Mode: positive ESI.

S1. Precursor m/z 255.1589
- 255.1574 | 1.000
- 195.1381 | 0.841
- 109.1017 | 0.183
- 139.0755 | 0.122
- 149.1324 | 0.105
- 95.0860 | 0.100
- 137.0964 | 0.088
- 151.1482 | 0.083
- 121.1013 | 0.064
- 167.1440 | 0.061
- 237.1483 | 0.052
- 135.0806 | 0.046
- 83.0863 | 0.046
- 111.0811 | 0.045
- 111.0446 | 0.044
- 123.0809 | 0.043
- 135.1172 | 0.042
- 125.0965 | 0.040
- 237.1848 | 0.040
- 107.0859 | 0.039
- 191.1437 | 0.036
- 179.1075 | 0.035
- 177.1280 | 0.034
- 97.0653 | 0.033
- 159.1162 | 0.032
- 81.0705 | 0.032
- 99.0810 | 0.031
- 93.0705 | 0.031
No annotation. Elutes at 8.5 min.

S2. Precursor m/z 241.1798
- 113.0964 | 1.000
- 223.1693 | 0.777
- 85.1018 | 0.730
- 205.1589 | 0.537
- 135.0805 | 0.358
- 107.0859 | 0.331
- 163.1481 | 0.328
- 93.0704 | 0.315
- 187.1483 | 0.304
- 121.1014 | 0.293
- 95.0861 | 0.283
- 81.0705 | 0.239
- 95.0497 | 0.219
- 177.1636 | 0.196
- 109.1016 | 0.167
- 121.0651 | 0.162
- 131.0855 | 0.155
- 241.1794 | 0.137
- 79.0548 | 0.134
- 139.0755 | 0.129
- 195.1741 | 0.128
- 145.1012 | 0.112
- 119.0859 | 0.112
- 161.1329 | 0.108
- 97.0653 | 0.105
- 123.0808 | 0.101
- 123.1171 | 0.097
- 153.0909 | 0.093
Composition C14H25O3+; not identified further. (p = 0.99). Elutes at 8.4 min.
Peak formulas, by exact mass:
  79.0548: C6H7+ (loss of C8H18O3)
  81.0705: C6H9+ (loss of C8H16O3)
  85.1018: C6H13+ (loss of C8H12O3)
  93.0704: C7H9+ (loss of C7H16O3)
  95.0497: C6H7O+ (loss of C8H18O2)
  95.0861: C7H11+ (loss of C7H14O3)
  97.0653: C6H9O+ (loss of C8H16O2)
  107.0859: C8H11+ (loss of C6H14O3)
  109.1016: C8H13+ (loss of C6H12O3)
  113.0964: C7H13O+ (loss of C7H12O2)
  119.0859: C9H11+ (loss of C5H14O3)
  121.0651: C8H9O+ (loss of C6H16O2)
  121.1014: C9H13+ (loss of C5H12O3)
  123.0808: C8H11O+ (loss of C6H14O2)
  123.1171: C9H15+ (loss of C5H10O3)
  131.0855: C10H11+ (loss of C4H14O3)
  139.0755: C8H11O2+ (loss of C6H14O)
  145.1012: C11H13+ (loss of C3H12O3)
  153.0909: C9H13O2+ (loss of C5H12O)
  161.1329: C12H17+ (loss of C2H8O3)
  163.1481: C12H19+ (loss of C2H6O3)
  177.1636: C13H21+ (loss of CH2O2 + H2O)
  187.1483: C14H19+ (loss of 3 H2O)
  195.1741: C13H23O+ (loss of CH2O2)
  205.1589: C14H21O+ (loss of 2 H2O)
  223.1693: C14H23O2+ (loss of H2O)
  241.1794: C14H25O3+ precursor

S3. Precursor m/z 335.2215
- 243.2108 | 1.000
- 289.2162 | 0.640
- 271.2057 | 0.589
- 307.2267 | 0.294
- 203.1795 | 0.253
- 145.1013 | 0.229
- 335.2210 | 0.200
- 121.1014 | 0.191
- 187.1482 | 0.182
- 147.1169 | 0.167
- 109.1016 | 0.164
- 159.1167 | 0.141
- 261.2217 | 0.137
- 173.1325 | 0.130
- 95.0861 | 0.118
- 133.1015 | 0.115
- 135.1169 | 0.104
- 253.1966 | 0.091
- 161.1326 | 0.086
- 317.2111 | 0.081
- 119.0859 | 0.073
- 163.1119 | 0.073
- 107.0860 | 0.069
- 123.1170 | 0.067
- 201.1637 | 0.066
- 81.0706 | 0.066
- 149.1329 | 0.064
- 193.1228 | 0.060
Composition C20H31O4+; not identified further. (p = 1.00). Elutes at 8.4 min.
Peak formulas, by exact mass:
  81.0706: C6H9+
  95.0861: C7H11+
  107.0860: C8H11+
  109.1016: C8H13+
  119.0859: C9H11+
  121.1014: C9H13+
  123.1170: C9H15+
  133.1015: C10H13+
  135.1169: C10H15+
  145.1013: C11H13+ (loss of C9H18O4)
  147.1169: C11H15+ (loss of C9H16O4)
  149.1329: C11H17+ (loss of C9H14O4)
  159.1167: C12H15+ (loss of C8H16O4)
  161.1326: C12H17+ (loss of C8H14O4)
  163.1119: C11H15O+ (loss of C9H16O3)
  173.1325: C13H17+ (loss of C7H14O4)
  187.1482: C14H19+ (loss of C6H12O4)
  193.1228: C12H17O2+ (loss of C8H14O2)
  201.1637: C15H21+ (loss of C5H10O4)
  203.1795: C15H23+ (loss of C5H8O4)
  243.2108: C18H27+ (loss of C2H4O4)
  253.1966: C19H25+ (loss of CH6O4)
  261.2217: C18H29O+ (loss of C2H2O3)
  271.2057: C19H27O+ (loss of CH2O2 + H2O)
  289.2162: C19H29O2+ (loss of CH2O2)
  307.2267: C19H31O3+ (loss of CO)
  317.2111: C20H29O3+ (loss of H2O)
  335.2210: C20H31O4+ precursor

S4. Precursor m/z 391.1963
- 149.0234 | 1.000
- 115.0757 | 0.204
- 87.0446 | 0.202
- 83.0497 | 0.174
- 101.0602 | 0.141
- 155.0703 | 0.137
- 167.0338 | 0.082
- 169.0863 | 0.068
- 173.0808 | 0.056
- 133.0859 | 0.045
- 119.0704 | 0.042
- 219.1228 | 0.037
C18H31O9+; most likely C18H30O9 as [M+H]+. No structure assigned. Class: Carboxylic acids and derivatives. (p = 0.94). Elutes at 8.2 min.
Peak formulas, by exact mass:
  83.0497: C5H7O+
  87.0446: C4H7O2+
  101.0602: C5H9O2+
  115.0757: C6H11O2+
  119.0704: C5H11O3+
  133.0859: C6H13O3+
  149.0234: C8H5O3+
  155.0703: C8H11O3+
  167.0338: C8H7O4+
  169.0863: C9H13O3+
  173.0808: C8H13O4+

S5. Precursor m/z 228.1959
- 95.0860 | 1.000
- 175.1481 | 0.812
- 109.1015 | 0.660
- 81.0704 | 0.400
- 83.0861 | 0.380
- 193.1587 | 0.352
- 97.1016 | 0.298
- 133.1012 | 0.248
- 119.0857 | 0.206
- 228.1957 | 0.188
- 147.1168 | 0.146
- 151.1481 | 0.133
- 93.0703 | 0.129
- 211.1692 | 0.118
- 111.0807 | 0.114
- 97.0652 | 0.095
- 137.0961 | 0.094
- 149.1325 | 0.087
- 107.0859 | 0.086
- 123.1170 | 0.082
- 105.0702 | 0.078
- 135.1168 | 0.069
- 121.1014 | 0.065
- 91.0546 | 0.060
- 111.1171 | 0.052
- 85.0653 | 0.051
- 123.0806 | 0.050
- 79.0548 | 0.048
Composition C13H26NO2+; not identified further. Class: Fatty Acyls. (p = 1.00). Elutes at 8.2 min.
Peak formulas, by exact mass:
  79.0548: C6H7+ (loss of C7H19NO2)
  81.0704: C6H9+ (loss of C7H17NO2)
  83.0861: C6H11+ (loss of C7H15NO2)
  85.0653: C5H9O+ (loss of C8H17NO)
  91.0546: C7H7+ (loss of C6H19NO2)
  93.0703: C7H9+ (loss of C6H17NO2)
  95.0860: C7H11+ (loss of C6H15NO2)
  97.0652: C6H9O+ (loss of C7H17NO)
  97.1016: C7H13+ (loss of C6H13NO2)
  105.0702: C8H9+ (loss of C5H17NO2)
  107.0859: C8H11+ (loss of C5H15NO2)
  109.1015: C8H13+ (loss of C5H13NO2)
  111.0807: C7H11O+ (loss of C6H15NO)
  111.1171: C8H15+ (loss of C5H11NO2)
  119.0857: C9H11+ (loss of C4H15NO2)
  121.1014: C9H13+ (loss of C4H13NO2)
  123.0806: C8H11O+ (loss of C5H15NO)
  123.1170: C9H15+ (loss of C4H11NO2)
  133.1012: C10H13+ (loss of C3H13NO2)
  135.1168: C10H15+ (loss of C3H11NO2)
  147.1168: C11H15+ (loss of C2H11NO2)
  149.1325: C11H17+ (loss of C2H9NO2)
  151.1481: C11H19+ (loss of C2H7NO2)
  175.1481: C13H19+ (loss of 2 H2O + NH3)
  193.1587: C13H21O+ (loss of H2O + NH3)
  211.1692: C13H23O2+ (loss of NH3)
  228.1957: C13H26NO2+ precursor

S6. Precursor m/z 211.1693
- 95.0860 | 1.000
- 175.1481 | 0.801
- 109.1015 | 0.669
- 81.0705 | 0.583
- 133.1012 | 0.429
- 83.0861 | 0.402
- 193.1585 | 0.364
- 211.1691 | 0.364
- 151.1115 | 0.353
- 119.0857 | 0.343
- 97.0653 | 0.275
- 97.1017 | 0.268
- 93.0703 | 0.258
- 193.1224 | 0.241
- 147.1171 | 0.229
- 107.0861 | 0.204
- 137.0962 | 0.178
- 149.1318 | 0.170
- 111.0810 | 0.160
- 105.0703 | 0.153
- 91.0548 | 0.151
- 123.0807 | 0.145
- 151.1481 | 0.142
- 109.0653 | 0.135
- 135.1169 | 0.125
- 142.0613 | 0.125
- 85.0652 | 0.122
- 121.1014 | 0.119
Composition C13H23O2+; not identified further. (p = 1.00). Elutes at 8.2 min.
Peak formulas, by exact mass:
  81.0705: C6H9+ (loss of C7H14O2)
  83.0861: C6H11+ (loss of C7H12O2)
  85.0652: C5H9O+ (loss of C8H14O)
  91.0548: C7H7+ (loss of C6H16O2)
  93.0703: C7H9+ (loss of C6H14O2)
  95.0860: C7H11+ (loss of C6H12O2)
  97.0653: C6H9O+ (loss of C7H14O)
  97.1017: C7H13+ (loss of C6H10O2)
  105.0703: C8H9+ (loss of C5H14O2)
  107.0861: C8H11+ (loss of C5H12O2)
  109.0653: C7H9O+ (loss of C6H14O)
  109.1015: C8H13+ (loss of C5H10O2)
  111.0810: C7H11O+ (loss of C6H12O)
  121.1014: C9H13+ (loss of C4H10O2)
  123.0807: C8H11O+ (loss of C5H12O)
  133.1012: C10H13+ (loss of C3H10O2)
  135.1169: C10H15+ (loss of C3H8O2)
  137.0962: C9H13O+ (loss of C4H10O)
  147.1171: C11H15+ (loss of C2H8O2)
  149.1318: C11H17+ (loss of C2H6O2)
  151.1115: C10H15O+ (loss of C3H8O)
  151.1481: C11H19+ (loss of C2H4O2)
  175.1481: C13H19+ (loss of 2 H2O)
  193.1585: C13H21O+ (loss of H2O)
  211.1691: C13H23O2+ precursor

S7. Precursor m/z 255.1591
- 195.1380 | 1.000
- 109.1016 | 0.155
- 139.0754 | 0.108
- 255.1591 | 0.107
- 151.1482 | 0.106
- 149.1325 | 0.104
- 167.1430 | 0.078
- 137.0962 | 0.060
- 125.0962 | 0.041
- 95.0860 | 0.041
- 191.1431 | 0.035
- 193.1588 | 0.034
C14H23O4+; most likely C14H22O4 as [M+H]+. No structure assigned. (p = 0.91). Elutes at 8.4 min.
Peak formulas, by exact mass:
  95.0860: C7H11+ (loss of C7H12O4)
  109.1016: C8H13+ (loss of C6H10O4)
  125.0962: C8H13O+ (loss of C6H10O3)
  137.0962: C9H13O+ (loss of C5H10O3)
  139.0754: C8H11O2+ (loss of C6H12O2)
  149.1325: C11H17+ (loss of C3H6O4)
  151.1482: C11H19+ (loss of C3H4O4)
  167.1430: C11H19O+ (loss of C3H4O3)
  195.1380: C12H19O2+ (loss of C2H4O2)
  255.1591: C14H23O4+ precursor

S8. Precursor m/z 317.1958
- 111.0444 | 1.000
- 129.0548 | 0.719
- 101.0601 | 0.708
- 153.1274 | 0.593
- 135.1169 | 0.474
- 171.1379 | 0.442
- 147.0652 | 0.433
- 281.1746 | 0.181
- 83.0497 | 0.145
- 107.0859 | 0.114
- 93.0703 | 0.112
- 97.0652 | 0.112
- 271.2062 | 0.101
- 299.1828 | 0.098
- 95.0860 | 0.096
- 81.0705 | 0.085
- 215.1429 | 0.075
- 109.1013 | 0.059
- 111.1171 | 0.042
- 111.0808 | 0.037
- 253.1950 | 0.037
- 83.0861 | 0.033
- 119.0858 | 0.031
C16H29O6+; most likely C16H28O6 as [M+H]+. No structure assigned. (p = 0.96). Elutes at 8.5 min.
Peak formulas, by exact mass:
  81.0705: C6H9+
  83.0497: C5H7O+
  93.0703: C7H9+
  95.0860: C7H11+
  97.0652: C6H9O+
  101.0601: C5H9O2+
  107.0859: C8H11+
  109.1013: C8H13+
  111.0444: C6H7O2+
  111.1171: C8H15+
  129.0548: C6H9O3+ (loss of C10H20O3)
  135.1169: C10H15+ (loss of C6H14O6)
  147.0652: C6H11O4+ (loss of C10H18O2)
  153.1274: C10H17O+ (loss of C6H12O5)
  171.1379: C10H19O2+ (loss of C6H10O4)
  215.1429: C15H19O+ (loss of CH10O5)
  281.1746: C16H25O4+ (loss of 2 H2O)

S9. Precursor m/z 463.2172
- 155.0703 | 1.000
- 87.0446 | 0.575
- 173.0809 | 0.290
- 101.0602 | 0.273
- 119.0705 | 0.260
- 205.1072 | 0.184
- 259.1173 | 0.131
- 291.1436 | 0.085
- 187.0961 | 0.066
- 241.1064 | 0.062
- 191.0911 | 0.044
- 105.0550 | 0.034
C21H35O11+; most likely C21H34O11 as [M+H]+. No structure assigned. Class: Carboxylic acids and derivatives. (p = 0.92). Elutes at 8.5 min.
Peak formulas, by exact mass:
  87.0446: C4H7O2+
  101.0602: C5H9O2+
  119.0705: C5H11O3+
  155.0703: C8H11O3+
  173.0809: C8H13O4+
  187.0961: C9H15O4+
  191.0911: C8H15O5+
  205.1072: C9H17O5+
  259.1173: C12H19O6+
  291.1436: C13H23O7+ (loss of C8H12O4)

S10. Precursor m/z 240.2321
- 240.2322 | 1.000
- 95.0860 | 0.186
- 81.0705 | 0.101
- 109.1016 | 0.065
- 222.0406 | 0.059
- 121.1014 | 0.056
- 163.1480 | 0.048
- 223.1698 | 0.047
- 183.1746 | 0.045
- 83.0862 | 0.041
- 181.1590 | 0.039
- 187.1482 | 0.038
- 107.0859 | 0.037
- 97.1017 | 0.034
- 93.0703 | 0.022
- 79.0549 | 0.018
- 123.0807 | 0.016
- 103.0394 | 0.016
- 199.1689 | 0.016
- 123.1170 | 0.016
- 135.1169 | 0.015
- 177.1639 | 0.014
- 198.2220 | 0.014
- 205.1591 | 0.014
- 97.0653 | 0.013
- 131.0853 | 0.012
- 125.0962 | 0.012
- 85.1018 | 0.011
Composition C15H30NO+; not identified further. (p = 0.99). Elutes at 8.5 min.
Peak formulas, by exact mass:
  79.0549: C6H7+ (loss of C9H23NO)
  81.0705: C6H9+ (loss of C9H21NO)
  83.0862: C6H11+ (loss of C9H19NO)
  85.1018: C6H13+ (loss of C9H17NO)
  93.0703: C7H9+ (loss of C8H21NO)
  95.0860: C7H11+ (loss of C8H19NO)
  97.0653: C6H9O+ (loss of C9H21N)
  97.1017: C7H13+ (loss of C8H17NO)
  107.0859: C8H11+ (loss of C7H19NO)
  109.1016: C8H13+ (loss of C7H17NO)
  121.1014: C9H13+ (loss of C6H17NO)
  123.0807: C8H11O+ (loss of C7H19N)
  123.1170: C9H15+ (loss of C6H15NO)
  125.0962: C8H13O+ (loss of C7H17N)
  163.1480: C12H19+ (loss of C3H11NO)
  177.1639: C13H21+ (loss of C2H9NO)
  181.1590: C12H21O+ (loss of C3H9N)
  183.1746: C12H23O+ (loss of C3H7N)
  198.2220: C13H28N+ (loss of C2H2O)
  240.2322: C15H30NO+ precursor

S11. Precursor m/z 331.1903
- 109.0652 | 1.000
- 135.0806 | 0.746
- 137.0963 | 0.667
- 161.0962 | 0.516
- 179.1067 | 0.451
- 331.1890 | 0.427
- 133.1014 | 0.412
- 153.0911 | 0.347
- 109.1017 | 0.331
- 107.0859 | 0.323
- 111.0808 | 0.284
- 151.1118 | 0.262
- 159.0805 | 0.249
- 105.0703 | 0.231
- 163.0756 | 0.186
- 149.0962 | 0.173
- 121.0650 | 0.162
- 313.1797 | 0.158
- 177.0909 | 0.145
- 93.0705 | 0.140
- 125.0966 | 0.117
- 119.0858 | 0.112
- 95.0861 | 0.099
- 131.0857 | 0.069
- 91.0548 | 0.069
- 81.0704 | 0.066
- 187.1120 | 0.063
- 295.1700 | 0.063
Composition C20H27O4+; not identified further. (p = 1.00). Elutes at 8.3 min.
Peak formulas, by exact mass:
  81.0704: C6H9+
  91.0548: C7H7+
  93.0705: C7H9+
  95.0861: C7H11+
  105.0703: C8H9+
  107.0859: C8H11+
  109.0652: C7H9O+
  109.1017: C8H13+
  111.0808: C7H11O+
  119.0858: C9H11+
  121.0650: C8H9O+
  125.0966: C8H13O+
  131.0857: C10H11+
  133.1014: C10H13+ (loss of C10H14O4)
  135.0806: C9H11O+ (loss of C11H16O3)
  137.0963: C9H13O+ (loss of C11H14O3)
  149.0962: C10H13O+ (loss of C10H14O3)
  151.1118: C10H15O+ (loss of C10H12O3)
  153.0911: C9H13O2+ (loss of C11H14O2)
  159.0805: C11H11O+ (loss of C9H16O3)
  161.0962: C11H13O+ (loss of C9H14O3)
  163.0756: C10H11O2+ (loss of C10H16O2)
  177.0909: C11H13O2+ (loss of C9H14O2)
  179.1067: C11H15O2+ (loss of C9H12O2)
  187.1120: C13H15O+ (loss of C7H12O3)
  295.1700: C20H23O2+ (loss of 2 H2O)
  313.1797: C20H25O3+ (loss of H2O)
  331.1890: C20H27O4+ precursor

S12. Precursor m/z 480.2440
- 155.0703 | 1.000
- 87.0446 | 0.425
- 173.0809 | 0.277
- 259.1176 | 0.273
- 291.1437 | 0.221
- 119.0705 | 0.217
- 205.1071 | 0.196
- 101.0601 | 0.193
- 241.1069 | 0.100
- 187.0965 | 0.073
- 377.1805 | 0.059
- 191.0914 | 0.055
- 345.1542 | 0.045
C21H38NO11+; most likely C21H34O11 as [M+NH4]+. No structure assigned. Class: Carboxylic acids and derivatives. (p = 0.99). Elutes at 8.5 min.
Peak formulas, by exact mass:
  87.0446: C4H7O2+
  101.0601: C5H9O2+
  119.0705: C5H11O3+
  155.0703: C8H11O3+
  173.0809: C8H13O4+
  187.0965: C9H15O4+
  191.0914: C8H15O5+
  205.1071: C9H17O5+
  241.1069: C12H17O5+
  259.1176: C12H19O6+
  291.1437: C13H23O7+ (loss of C8H15NO4)
  345.1542: C16H25O8+ (loss of C5H13NO3)
  377.1805: C17H29O9+ (loss of C4H9NO2)
Candidates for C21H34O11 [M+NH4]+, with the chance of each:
  COC(=O)CC(C)OC(=O)CC(C)OC(=O)CC(C)OC(=O)CC(C)OC(=O)CC(C)O (in silico) 0.18
  none of these 0.82

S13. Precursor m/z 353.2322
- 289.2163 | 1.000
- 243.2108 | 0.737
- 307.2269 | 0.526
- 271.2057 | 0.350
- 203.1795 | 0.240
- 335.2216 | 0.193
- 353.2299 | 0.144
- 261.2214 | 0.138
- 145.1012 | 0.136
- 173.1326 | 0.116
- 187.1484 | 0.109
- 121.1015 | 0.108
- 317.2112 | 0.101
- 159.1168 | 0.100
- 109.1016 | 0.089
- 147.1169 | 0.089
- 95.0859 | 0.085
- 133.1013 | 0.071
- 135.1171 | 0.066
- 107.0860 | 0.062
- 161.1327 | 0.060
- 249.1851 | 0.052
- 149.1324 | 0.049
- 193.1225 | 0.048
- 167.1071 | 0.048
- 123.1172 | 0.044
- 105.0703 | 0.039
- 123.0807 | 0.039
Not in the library, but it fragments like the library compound (C=CC1(C)CC(O)C2(CCC3C(C)(C(=O)O)CCCC3(C)C2=O)C1) offset by +18.0106 = +H2O. Ion formula C20H33O5+. Treat the relationship as a lead only. Elutes at 8.4 min.
Peak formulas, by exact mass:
  105.0703: C8H9+
  107.0860: C8H11+
  109.1016: C8H13+
  121.1015: C9H13+
  123.0807: C8H11O+
  123.1172: C9H15+
  133.1013: C10H13+
  135.1171: C10H15+
  145.1012: C11H13+
  147.1169: C11H15+
  149.1324: C11H17+
  159.1168: C12H15+ (loss of C8H18O5)
  161.1327: C12H17+ (loss of C8H16O5)
  167.1071: C10H15O2+ (loss of C10H18O3)
  173.1326: C13H17+ (loss of C7H16O5)
  187.1484: C14H19+ (loss of C6H14O5)
  193.1225: C12H17O2+ (loss of C8H16O3)
  243.2108: C18H27+ (loss of C2H6O5)
  261.2214: C18H29O+ (loss of C2H4O4)
  271.2057: C19H27O+ (loss of CH6O4)
  289.2163: C19H29O2+ (loss of CH2O2 + H2O)
  307.2269: C19H31O3+ (loss of CH2O2)
  317.2112: C20H29O3+ (loss of 2 H2O)
  335.2216: C20H31O4+ (loss of H2O)
  353.2299: C20H33O5+ precursor

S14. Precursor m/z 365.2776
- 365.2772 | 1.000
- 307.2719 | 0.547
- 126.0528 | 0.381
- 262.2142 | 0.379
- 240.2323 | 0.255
[M+Na]+ of C19H38N2O3: Lauramidopropyl betaine, CCCCCCCCCCCC(=O)NCCC[N+](C)(C)CC(=O)[O-], or an isomer much like it. Class: Carboxylic acids and derivatives. (p = 0.93). Elutes at 8.6 min.
Peak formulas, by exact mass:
  126.0528: C4H9NNaO2+
  240.2323: C15H30NO+ (loss of C4H8NNaO2)
  262.2142: C15H29NNaO+ (loss of C4H9NO2)
  307.2719: C17H36N2NaO+ (loss of C2H2O2)
  365.2772: C19H38N2NaO3+ precursor
Candidates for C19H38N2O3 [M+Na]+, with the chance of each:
  Lauramidopropyl betaine, CCCCCCCCCCCC(=O)NCCC[N+](C)(C)CC(=O)[O-] 0.93
  none of these 0.07

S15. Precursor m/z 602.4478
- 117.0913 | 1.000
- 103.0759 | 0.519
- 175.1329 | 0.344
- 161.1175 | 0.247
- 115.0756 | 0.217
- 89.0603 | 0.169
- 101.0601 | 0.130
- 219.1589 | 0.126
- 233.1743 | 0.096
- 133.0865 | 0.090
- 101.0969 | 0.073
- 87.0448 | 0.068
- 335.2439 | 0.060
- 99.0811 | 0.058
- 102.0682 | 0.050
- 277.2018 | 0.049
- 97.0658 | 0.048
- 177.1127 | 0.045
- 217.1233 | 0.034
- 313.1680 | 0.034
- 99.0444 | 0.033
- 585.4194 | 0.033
C29H64NO11+; most likely C29H60O11 as [M+NH4]+. No structure assigned. (p = 0.97). Elutes at 8.3 min.
Peak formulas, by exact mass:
  87.0448: C4H7O2+
  89.0603: C4H9O2+
  97.0658: C6H9O+
  99.0811: C6H11O+
  101.0601: C5H9O2+
  101.0969: C6H13O+
  103.0759: C5H11O2+
  115.0756: C6H11O2+
  117.0913: C6H13O2+
  133.0865: C6H13O3+
  161.1175: C8H17O3+
  175.1329: C9H19O3+
  177.1127: C8H17O4+
  219.1589: C11H23O4+
  233.1743: C12H25O4+
  277.2018: C14H29O5+

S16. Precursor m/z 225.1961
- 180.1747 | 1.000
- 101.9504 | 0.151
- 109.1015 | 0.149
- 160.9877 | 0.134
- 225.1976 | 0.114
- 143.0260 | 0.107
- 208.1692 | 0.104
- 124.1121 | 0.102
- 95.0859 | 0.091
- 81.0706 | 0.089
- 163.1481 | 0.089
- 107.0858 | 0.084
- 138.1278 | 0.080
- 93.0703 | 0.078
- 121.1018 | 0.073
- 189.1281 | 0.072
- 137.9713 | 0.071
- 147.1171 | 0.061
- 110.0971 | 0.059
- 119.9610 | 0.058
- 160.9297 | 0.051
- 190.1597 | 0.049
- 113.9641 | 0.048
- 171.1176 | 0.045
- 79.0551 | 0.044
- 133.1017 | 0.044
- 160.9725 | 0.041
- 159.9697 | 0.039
Composition C13H25N2O+; not identified further. (p = 0.99). Elutes at 8.3 min.
Peak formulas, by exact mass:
  79.0551: C6H7+ (loss of C7H18N2O)
  81.0706: C6H9+ (loss of C7H16N2O)
  93.0703: C7H9+ (loss of C6H16N2O)
  95.0859: C7H11+ (loss of C6H14N2O)
  107.0858: C8H11+ (loss of C5H14N2O)
  109.1015: C8H13+ (loss of C5H12N2O)
  110.0971: C7H12N+ (loss of C6H13NO)
  121.1018: C9H13+ (loss of C4H12N2O)
  124.1121: C8H14N+ (loss of C5H11NO)
  133.1017: C10H13+ (loss of C3H12N2O)
  138.1278: C9H16N+ (loss of C4H9NO)
  147.1171: C11H15+ (loss of C2H10N2O)
  163.1481: C12H19+ (loss of CH6N2O)
  180.1747: C12H22N+ (loss of CH3NO)
  190.1597: C13H20N+ (loss of H2O + NH3)
  208.1692: C13H22NO+ (loss of NH3)
  225.1976: C13H25N2O+ precursor

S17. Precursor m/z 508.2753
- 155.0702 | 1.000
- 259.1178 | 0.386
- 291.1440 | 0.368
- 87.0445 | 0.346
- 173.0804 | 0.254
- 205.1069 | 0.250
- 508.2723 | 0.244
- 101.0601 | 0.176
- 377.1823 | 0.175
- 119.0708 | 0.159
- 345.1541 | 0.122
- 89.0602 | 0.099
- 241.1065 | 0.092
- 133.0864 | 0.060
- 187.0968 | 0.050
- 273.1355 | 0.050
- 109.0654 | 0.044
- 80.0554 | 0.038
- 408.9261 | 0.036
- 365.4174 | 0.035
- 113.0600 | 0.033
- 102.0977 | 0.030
C23H42NO11+; most likely C23H38O11 as [M+NH4]+. No structure assigned. Class: Carboxylic acids and derivatives. (p = 0.94). Elutes at 8.5 min.
Peak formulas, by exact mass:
  87.0445: C4H7O2+
  89.0602: C4H9O2+
  101.0601: C5H9O2+
  109.0654: C7H9O+
  119.0708: C5H11O3+
  133.0864: C6H13O3+
  155.0702: C8H11O3+
  173.0804: C8H13O4+
  187.0968: C9H15O4+
  205.1069: C9H17O5+
  259.1178: C12H19O6+
  291.1440: C13H23O7+
  377.1823: C17H29O9+ (loss of C6H13NO2)
  508.2723: C23H42NO11+ precursor

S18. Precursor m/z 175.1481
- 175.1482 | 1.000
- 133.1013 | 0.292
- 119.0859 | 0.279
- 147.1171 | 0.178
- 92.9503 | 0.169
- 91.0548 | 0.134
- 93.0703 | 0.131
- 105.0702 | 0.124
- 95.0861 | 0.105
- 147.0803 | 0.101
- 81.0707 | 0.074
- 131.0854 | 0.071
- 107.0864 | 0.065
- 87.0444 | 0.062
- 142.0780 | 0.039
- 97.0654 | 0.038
Composition C13H19+; not identified further. (p = 1.00). Elutes at 8.3 min.
Peak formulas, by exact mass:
  81.0707: C6H9+ (loss of C7H10)
  91.0548: C7H7+ (loss of C6H12)
  93.0703: C7H9+ (loss of C6H10)
  95.0861: C7H11+ (loss of C6H8)
  105.0702: C8H9+ (loss of C5H10)
  107.0864: C8H11+ (loss of C5H8)
  119.0859: C9H11+ (loss of C4H8)
  131.0854: C10H11+ (loss of C3H8)
  133.1013: C10H13+ (loss of C3H6)
  147.1171: C11H15+ (loss of C2H4)
  175.1482: C13H19+ precursor

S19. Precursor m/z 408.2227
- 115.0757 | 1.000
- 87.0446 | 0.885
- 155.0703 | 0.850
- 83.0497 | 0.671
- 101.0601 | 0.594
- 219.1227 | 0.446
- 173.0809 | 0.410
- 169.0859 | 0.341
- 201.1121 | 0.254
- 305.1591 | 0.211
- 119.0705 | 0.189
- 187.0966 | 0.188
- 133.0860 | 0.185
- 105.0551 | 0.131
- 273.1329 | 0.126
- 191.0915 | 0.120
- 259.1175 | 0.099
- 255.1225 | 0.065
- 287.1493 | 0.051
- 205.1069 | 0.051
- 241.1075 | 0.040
C18H34NO9+; most likely C18H30O9 as [M+NH4]+. No structure assigned. Class: Carboxylic acids and derivatives. (p = 0.99). Elutes at 8.2 min.
Peak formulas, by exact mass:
  83.0497: C5H7O+
  87.0446: C4H7O2+
  101.0601: C5H9O2+
  105.0551: C4H9O3+
  115.0757: C6H11O2+
  119.0705: C5H11O3+
  133.0860: C6H13O3+
  155.0703: C8H11O3+
  169.0859: C9H13O3+
  173.0809: C8H13O4+
  187.0966: C9H15O4+
  191.0915: C8H15O5+
  201.1121: C10H17O4+
  205.1069: C9H17O5+
  219.1227: C10H19O5+ (loss of C8H15NO4)
  259.1175: C12H19O6+ (loss of C6H15NO3)
  287.1493: C14H23O6+ (loss of C4H11NO3)

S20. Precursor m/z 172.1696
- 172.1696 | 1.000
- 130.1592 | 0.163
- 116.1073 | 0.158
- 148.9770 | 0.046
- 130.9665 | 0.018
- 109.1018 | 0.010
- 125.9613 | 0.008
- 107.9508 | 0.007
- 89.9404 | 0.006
C10H22NO+; most likely C10H21NO as [M+H]+. No structure assigned. Class: Carboxylic acids and derivatives. (p = 0.97). Elutes at 8.3 min.
Peak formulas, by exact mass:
  109.1018: C8H13+ (loss of C2H9NO)
  116.1073: C6H14NO+ (loss of C4H8)
  130.1592: C8H20N+ (loss of C2H2O)
  172.1696: C10H22NO+ precursor
Candidates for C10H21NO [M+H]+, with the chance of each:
  N,N-Dibutylacetamide, CCCCN(CCCC)C(C)=O 0.17
  none of these 0.83

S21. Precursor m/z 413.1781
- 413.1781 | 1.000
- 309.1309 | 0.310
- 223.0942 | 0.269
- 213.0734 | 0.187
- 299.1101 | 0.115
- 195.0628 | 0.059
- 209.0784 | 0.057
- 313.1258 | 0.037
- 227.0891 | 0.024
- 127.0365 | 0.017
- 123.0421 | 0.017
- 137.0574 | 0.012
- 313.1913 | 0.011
C18H30NaO9+; most likely C18H30O9 as [M+Na]+. No structure assigned. (p = 0.97). Elutes at 8.2 min.
Peak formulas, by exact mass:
  123.0421: C5H8NaO2+
  127.0365: C4H8NaO3+
  195.0628: C8H12NaO4+
  209.0784: C9H14NaO4+
  213.0734: C8H14NaO5+
  223.0942: C10H16NaO4+ (loss of C8H14O5)
  227.0891: C9H16NaO5+ (loss of C9H14O4)
  299.1101: C12H20NaO7+ (loss of C6H10O2)
  309.1309: C14H22NaO6+ (loss of C4H8O3)
  313.1258: C13H22NaO7+ (loss of C5H8O2)
  413.1781: C18H30NaO9+ precursor
Candidates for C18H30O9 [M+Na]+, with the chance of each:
  CCOC(=O)CC(C)OC(=O)CC(C)OC(=O)CC(C)OC(=O)CC(C)O (in silico) 0.19
  none of these 0.81

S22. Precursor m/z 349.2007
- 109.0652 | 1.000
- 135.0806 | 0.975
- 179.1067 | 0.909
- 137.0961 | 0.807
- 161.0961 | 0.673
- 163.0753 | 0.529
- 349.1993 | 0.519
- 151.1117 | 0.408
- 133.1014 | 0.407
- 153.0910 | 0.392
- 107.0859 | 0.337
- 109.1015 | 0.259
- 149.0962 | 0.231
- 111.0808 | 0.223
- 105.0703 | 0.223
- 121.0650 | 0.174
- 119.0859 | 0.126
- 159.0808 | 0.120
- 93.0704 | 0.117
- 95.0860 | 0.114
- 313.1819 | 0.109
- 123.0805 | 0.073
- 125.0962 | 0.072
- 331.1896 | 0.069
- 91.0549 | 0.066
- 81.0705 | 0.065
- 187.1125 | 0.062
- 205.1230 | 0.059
Unknown. Elutes at 8.3 min.

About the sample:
Species: Pseudo-nitzschia delicatissima
Acquired on: Q Exactive
Preparation in this study: Cells extracted with 20% MeOH; supernatants enriched and desalted by PPL solid phase extraction. Q Exactive, top5 DDA MS/MS, positive mode.
Study design: Non-targeted metabolomics of cell extracts from several Pseudo-nitzschia diatom species, compared with standards of domoic acid related compounds. The design compares species, with one extract per species.
Method: Q Exactive, positive mode, top5 DDA
Extract: 20% methanol
Material: cell extract
Dataset: Pseudonitzschia Cell Extracts 191228
Tags: Pseudo-Nitzschia, Metabolomics, GNPS
